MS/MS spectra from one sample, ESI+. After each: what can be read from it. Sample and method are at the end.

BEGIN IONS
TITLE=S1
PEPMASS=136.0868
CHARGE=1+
54.0340 4 C3H4N+ loss of C4H6N2
55.0418 3
68.0494 10 C4H6N+ loss of C3H4N2
69.0448 1 C3H5N2+ loss of C4H5N
69.9510 3
69.9551 2
81.0445 1 C4H5N2+ loss of C3H5N
81.0697 1 C6H9+ loss of CHN3
83.0601 2 C4H7N2+ loss of C3H3N
93.0445 5 C5H5N2+ loss of C2H5N
94.0524 2
94.0650 1 C6H8N+ loss of CH2N2
95.0602 23 C5H7N2+ loss of C2H3N
95.0854 1
96.0551 5 C4H6N3+ loss of C3H4
96.0681 17
107.0603 1 C6H7N2+ loss of CH3N
108.0440 2
108.0557 1 C5H6N3+ loss of C2H4
108.0682 1
109.0282 3
109.0759 26 C6H9N2+ loss of HCN
110.0712 4 C5H8N3+ loss of C2H2
118.0650 2
119.0601 3 C7H7N2+ loss of NH3
120.0556 1 C6H6N3+ loss of CH4
127.0387 8
134.0712 6
136.0865 100 C7H10N3+ precursor
END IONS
The ion is C7H10N3+. Estimated probability 1.00. Observed at 10.5 min.

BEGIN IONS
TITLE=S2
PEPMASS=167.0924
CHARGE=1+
109.0758 7 C6H9N2+ loss of CH2N2O
124.0867 17 C6H10N3+ loss of HNCO
125.0819 100 C5H9N4+ loss of C2H2O
150.1021 8
167.0923 12 C7H11N4O+ precursor
END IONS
Likely formula C7H10N4O ([M+H]+, ion C7H11N4O+). Class: Organonitrogen compounds. Estimated probability 0.95. Observed at 10.8 min.
Structure candidates for C7H10N4O [M+H]+, most likely first: CC(=O)Nc1nc(C)nc(C)n1 (in silico) (6%) | CC(=O)Nc1nnc(C)c(C)n1 (in silico) (5%) | N-[6-(methylamino)pyrimidin-4-yl]acetamide, CNc1cc(NC(C)=O)ncn1 (4%) | something else (85%)

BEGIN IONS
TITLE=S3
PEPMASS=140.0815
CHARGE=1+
56.0497 6 C3H6N+ loss of C3H4N2O
58.0289 21 C2H4NO+ loss of C4H6N2
71.0602 4 C3H7N2+ loss of C3H3NO
95.0603 5 C5H7N2+ loss of CH3NO
97.0758 7 C5H9N2+ loss of HNCO
98.0711 100 C4H8N3+ loss of C2H2O
98.0962 4
99.0551 27 C4H7N2O+ loss of C2H3N
112.0865 4 C5H10N3+ loss of CO
116.9717 6
122.0709 58 C6H8N3+ loss of H2O
123.0310 4
123.0914 5
140.0815 79 C6H10N3O+ precursor
END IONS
The ion is C6H10N3O+. Estimated probability 0.99. Observed at 10.5 min.

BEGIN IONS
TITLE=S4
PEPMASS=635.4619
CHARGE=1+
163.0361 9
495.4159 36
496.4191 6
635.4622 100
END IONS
Unknown. Observed at 10.8 min.

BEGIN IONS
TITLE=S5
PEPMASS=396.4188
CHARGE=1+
57.0701 2 C4H9+
69.0698 2 C5H9+
69.9499 2
71.0854 1 C5H11+
74.0963 1 C4H12N+
81.0696 1 C6H9+
83.0854 1 C6H11+
85.1009 1 C6H13+
109.1010 1 C8H13+
130.1588 13 C8H20N+
147.1162 1
161.1318 1
340.3569 5 C22H46NO+ loss of C4H8
396.4186 100 C26H54NO+ precursor
END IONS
Likely formula C26H53NO ([M+H]+, ion C26H54NO+). Class: Fatty Acyls. Estimated probability 0.95. Observed at 10.8 min.
Structure candidates for C26H53NO [M+H]+, most likely first: N,N-dibutyloctadecanamide, CCCCCCCCCCCCCCCCCC(=O)N(CCCC)CCCC (35%) | N,N-bis(2-methylpropyl)octadecanamide, CCCCCCCCCCCCCCCCCC(=O)N(CC(C)C)CC(C)C (7%) | something else (58%)

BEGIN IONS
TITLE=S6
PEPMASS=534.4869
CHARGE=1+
62.0601 42 C2H8NO+
254.2473 19 C16H32NO+
272.2578 4 C16H34NO2+
306.2784 100 C20H36NO+
307.2830 11
324.2887 16 C20H38NO2+
END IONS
Likely formula C34H63NO3 ([M+H]+, ion C34H64NO3+). Estimated probability 0.86. Observed at 10.7 min.
Structure candidates for C34H63NO3 [M+H]+, most likely first: CCCCCC=CCC=CCCCCCCCC(=O)NCCOC(=O)CCCCCCCCCCCCC (in silico) (17%) | CCCCCC=CCC=CCCCCCCCC(=O)OCCNC(=O)CCCCCCCCCCCCC (in silico) (3%) | something else (80%)

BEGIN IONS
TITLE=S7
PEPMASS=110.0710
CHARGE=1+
56.0497 2 C3H6N+ loss of C2H2N2
67.0543 1
68.0494 9 C4H6N+ loss of CH2N2
69.0447 17 C3H5N2+ loss of C2H3N
70.0651 10 C4H8N+ loss of CN2
81.0446 1 C4H5N2+ loss of CH3N
82.0650 2
83.0602 5 C4H7N2+ loss of HCN
84.0806 1
93.0445 3 C5H5N2+ loss of NH3
94.0649 2
96.0678 1
110.0711 100 C5H8N3+ precursor
END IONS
The ion is C5H8N3+. Estimated probability 1.00. Observed at 10.7 min.

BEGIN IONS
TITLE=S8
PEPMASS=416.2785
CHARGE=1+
58.0653 52 C3H8N+
81.0697 8 C6H9+
95.0852 10 C7H11+
102.0549 9 C4H8NO2+
105.0696 11 C8H9+
119.0855 19 C9H11+
120.0650 10 C4H10NO3+
134.0962 24 C9H12N+
143.0820 12
145.1006 10 C11H13+
147.1164 8 C11H15+
151.0749 8 C9H11O2+
156.1017 33 C8H14NO2+
157.1015 9 C12H13+
159.1162 14 C12H15+
161.1322 15 C12H17+
163.1478 10 C12H19+
168.1019 28 C9H14NO2+
171.1165 7 C13H15+
171.1486 10
182.1167 13 C10H16NO2+
199.1456 10
200.0913 100 C9H14NO4+
213.1632 12 C16H21+
214.1072 20 C10H16NO4+
238.1534 9
256.1804 10
302.2091 9
312.1696 20
313.1748 9
326.2116 15 C21H28NO2+ loss of C4H10O2
344.2206 11 C21H30NO3+ loss of C4H8O
374.2671 8 C23H36NO3+ loss of C2H2O
380.2562 15 C25H34NO2+ loss of 2 H2O
398.2693 79 C25H36NO3+ loss of H2O
399.2735 16
END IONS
Likely formula C25H37NO4 ([M+H]+, ion C25H38NO4+). Estimated probability 0.96. Observed at 10.8 min.
Structure candidates for C25H37NO4 [M+H]+, most likely first: CC1CC(C)C2C(C=CC(C3(C)OC3C)C2C(=O)C2=C(O)C(C(C)C)N(C)C2=O)C1 (27%) | something else (73%)

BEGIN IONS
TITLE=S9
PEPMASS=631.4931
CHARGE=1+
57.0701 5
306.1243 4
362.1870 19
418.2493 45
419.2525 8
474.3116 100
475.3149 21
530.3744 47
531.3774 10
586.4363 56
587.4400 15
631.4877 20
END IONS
Not annotated. Observed at 10.7 min.

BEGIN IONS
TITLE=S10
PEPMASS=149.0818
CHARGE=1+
66.0337 5 C4H4N+ loss of C3H5N3
67.0290 100 C3H3N2+ loss of C4H6N2
107.0602 16 C6H7N2+ loss of CH2N2
108.0559 6 C5H6N3+ loss of C2H3N
108.0681 16 C6H8N2+•
109.0760 7 C6H9N2+ loss of CN2
122.0708 14 C6H8N3+ loss of HCN
140.0816 5
149.0817 48 C7H9N4+ precursor
END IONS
The ion is C7H9N4+. Estimated probability 1.00. Observed at 10.8 min.

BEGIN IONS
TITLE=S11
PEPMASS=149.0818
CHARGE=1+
67.0291 100 C3H3N2+ loss of C4H6N2
68.0494 5 C4H6N+ loss of C3H3N3
107.0602 16 C6H7N2+ loss of CH2N2
108.0560 6 C5H6N3+ loss of C2H3N
108.0681 14 C6H8N2+•
109.0759 10 C6H9N2+ loss of CN2
122.0709 23 C6H8N3+ loss of HCN
140.0813 7
149.0816 72 C7H9N4+ precursor
END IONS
The ion is C7H9N4+. Estimated probability 1.00. Observed at 10.5 min.

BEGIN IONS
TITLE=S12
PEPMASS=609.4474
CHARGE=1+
114.0546 2
157.0967 2
163.0361 14 C7H8NaO3+
194.1171 5
453.3058 3
454.3086 2
469.4000 52 C30H54NaO2+
470.4035 8
481.2998 2
609.4455 100 C37H62NaO5+ precursor
END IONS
The ion is C37H62NaO5+. This ion alone may not settle the call. Estimated probability 0.93. Observed at 10.8 min.

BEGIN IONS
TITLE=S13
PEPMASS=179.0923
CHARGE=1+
56.0133 11 C2H2NO+
58.0653 19 C3H8N+
81.0697 5 C6H9+ loss of C2H2N4O
83.0601 5 C4H7N2+ loss of C4H4N2O
88.0215 6
91.0541 9
95.0602 19 C5H7N2+ loss of C3H4N2O
95.0852 5
96.0553 5 C4H6N3+ loss of C4H5NO
97.0393 14 C4H5N2O+ loss of C4H6N2
97.0757 6 C5H9N2+ loss of C3H2N2O
110.0710 7 C5H8N3+ loss of C3H3NO
119.0490 33
120.0440 14 C7H6NO+ loss of CH5N3
120.0533 6
121.0645 6
121.0755 4 C7H9N2+ loss of CH2N2O
133.1008 4
136.0754 5
136.0866 13 C7H10N3+ loss of HNCO
137.0820 100 C6H9N4+ loss of C2H2O
138.0546 5
138.0657 7 C6H8N3O+ loss of C2H3N
138.1022 11
160.0385 4
160.0750 4
161.0813 5 C8H9N4+ loss of H2O
162.1019 5
179.0925 33 C8H11N4O+ precursor
END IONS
The ion is C8H11N4O+. Estimated probability 0.99. Observed at 10.4 min.

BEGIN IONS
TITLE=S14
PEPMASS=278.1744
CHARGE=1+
55.0544 3 C4H7+
59.0492 5 C3H7O+
67.0542 8 C5H7+
69.0698 3 C5H9+
71.0856 1 C5H11+
79.0542 3 C6H7+
81.0696 9 C6H9+
83.0852 2 C6H11+
91.0541 1 C7H7+
93.0697 5 C7H9+
95.0853 9 C7H11+
97.1010 3 C7H13+
99.0798 1 C6H11O+
105.0699 1 C8H9+
107.0853 4 C8H11+
109.1011 4 C8H13+
117.0694 1 C9H9+
119.0852 1 C9H11+
121.1007 3
123.1164 3 C9H15+
133.1012 1 C10H13+
135.1166 4 C10H15+
140.0340 20 C6H6NO3+
145.1007 1 C11H13+
147.1167 2 C11H15+
149.0230 1 C8H5O3+
149.1321 1 C11H17+
154.0498 7 C7H8NO3+
159.1160 1 C12H15+
168.0651 2 C8H10NO3+
173.1315 1 C13H17+
182.0804 3 C9H12NO3+ loss of C7H12
208.0961 5 C11H14NO3+ loss of C5H10
217.0857 2
219.0565 2
278.1743 100 C16H24NO3+ precursor
END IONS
Likely formula C16H23NO3 ([M+H]+, ion C16H24NO3+). Estimated probability 0.98. Observed at 10.8 min.
Structure candidates for C16H23NO3 [M+H]+, most likely first: Cordypyridone B, C=CC1(C)CC(C)CC(C)C1c1c(O)ccn(O)c1=O (18%) | CC1CC(C)C2c3c(ccn(O)c3=O)OC(C)C2(C)C1 (8%) | Asperpyridone A, COn1ccc2c(c1=O)C1C(C)CC(C)CC1C(C)O2 (4%) | Hypocrellutin A, CC1CC(C)C2c3c(ccn(O)c3=O)OC(C)(C1)C2C (4%) | Methyl pyridoxatin, C=CC1CC(C)CC(C)C1c1c(O)ccn(OC)c1=O (3%) | something else (63%)

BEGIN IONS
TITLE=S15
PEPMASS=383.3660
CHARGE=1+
55.0544 7 C4H7+
57.0701 11 C4H9+
67.0541 10 C5H7+
69.0698 10 C5H9+
71.0854 13 C5H11+
81.0697 36 C6H9+
83.0853 18 C6H11+
85.1010 10 C6H13+
93.0698 12 C7H9+
95.0853 33 C7H11+
97.1010 15 C7H13+
105.0697 10 C8H9+
107.0854 14 C8H11+
109.1009 38 C8H13+
111.1168 10 C8H15+
119.0849 9 C9H11+
121.1010 12
123.1165 14 C9H15+
133.1007 13 C10H13+
135.1164 40 C10H15+
137.1323 9 C10H17+
147.1165 53 C11H15+
149.1320 19 C11H17+
151.1474 6 C11H19+
161.1320 55 C12H17+
163.1481 10 C12H19+
165.1637 6 C12H21+
175.1476 19 C13H19+
189.1635 13 C14H21+
203.1791 14 C15H23+
215.1788 11 C16H23+
229.1943 7 C17H25+
243.2104 12 C18H27+
247.2411 8 C18H31+
273.2560 9 C20H33+
383.3658 100 C28H47+ precursor
END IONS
The ion is C28H47+. Class: Steroids and steroid derivatives. Estimated probability 1.00. Observed at 10.8 min.

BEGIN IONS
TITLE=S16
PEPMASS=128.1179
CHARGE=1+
58.0653 4 C3H8N+ loss of C3H6N2
59.0605 8 C2H7N2+ loss of C4H7N
70.0650 22 C4H8N+ loss of C2H6N2
85.0758 11 C4H9N2+ loss of C2H5N
111.0914 100 C6H11N2+ loss of NH3
112.0947 5
128.1178 21 C6H14N3+ precursor
END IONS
The ion is C6H14N3+. Estimated probability 1.00. Observed at 10.6 min.
Structure candidates for C6H13N3 [M+H]+, most likely first: 2-(2-methyl-4,5-dihydroimidazol-1-yl)ethanamine, CC1=NCCN1CCN (10%) | something else (90%)

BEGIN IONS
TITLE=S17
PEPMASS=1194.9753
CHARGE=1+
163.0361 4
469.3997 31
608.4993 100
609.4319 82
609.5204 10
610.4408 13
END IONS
No annotation. Observed at 10.9 min.

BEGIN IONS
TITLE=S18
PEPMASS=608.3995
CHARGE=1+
57.0700 7 C4H9+
58.0653 22 C3H8N+
67.0542 9 C5H7+
69.0698 9 C5H9+
71.0854 6 C5H11+
81.0697 13 C6H9+
86.0598 11 C4H8NO+
93.0697 9 C7H9+
95.0853 11 C7H11+
100.1118 20 C6H14N+
107.0853 8 C8H11+
109.1009 12 C8H13+
114.0547 46 C5H8NO2+
121.1010 6
135.1163 7 C10H15+
151.1113 6 C10H15O+
157.0967 35 C7H13N2O2+
161.1321 6 C12H17+
175.1069 12 C7H15N2O3+
194.1172 100 C11H16NO2+
212.1275 14 C11H18NO3+
213.1594 13 C11H21N2O2+
255.1696 6 C13H23N2O3+
271.1647 14 C13H23N2O4+
277.2155 21 C18H29O2+
313.2732 11 C19H37O3+
340.2221 13 C17H30N3O4+
351.1926 6
368.2550 14
453.3058 79 C23H41N4O5+
454.3092 10
467.3849 8
481.3008 66 C24H41N4O6+
482.3037 10
589.4806 6
608.4053 36 C31H54N5O7+ precursor
END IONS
Likely formula C31H53N5O7 ([M+H]+, ion C31H54N5O7+). Class: Peptidomimetics. Estimated probability 0.96. Observed at 10.4 min.
Structure candidates for C31H53N5O7 [M+H]+, most likely first: CCC(C)C1NC(=O)C2CCCN2C(=O)C(C(C)CC)OC(=O)CCNC(=O)C(C)N(C)C(=O)C(C(C)CC)N(C)C1=O (7%) | CCC(C)C1N=C(O)C2CCCN2C(=O)C(CC(C)C)OC(=O)CCN=C(O)C(C)N(C)C(=O)C(C(C)CC)N(C)C1=O (6%) | something else (87%)

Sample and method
Source: Alternaria
MS platform: Q Exactive
Study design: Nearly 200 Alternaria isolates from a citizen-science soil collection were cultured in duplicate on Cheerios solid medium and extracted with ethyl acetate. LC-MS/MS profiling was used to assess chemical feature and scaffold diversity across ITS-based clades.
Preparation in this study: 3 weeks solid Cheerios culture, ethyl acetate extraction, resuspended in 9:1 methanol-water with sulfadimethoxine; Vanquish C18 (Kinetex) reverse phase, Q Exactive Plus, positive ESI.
Time: 3 weeks
Extract: ethyl acetate
Method: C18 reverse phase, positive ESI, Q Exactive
Material: fungal culture extract
Data set: Chemical and Genetic Fungal Diversity
Tags: LCMS, ALTERNARIA
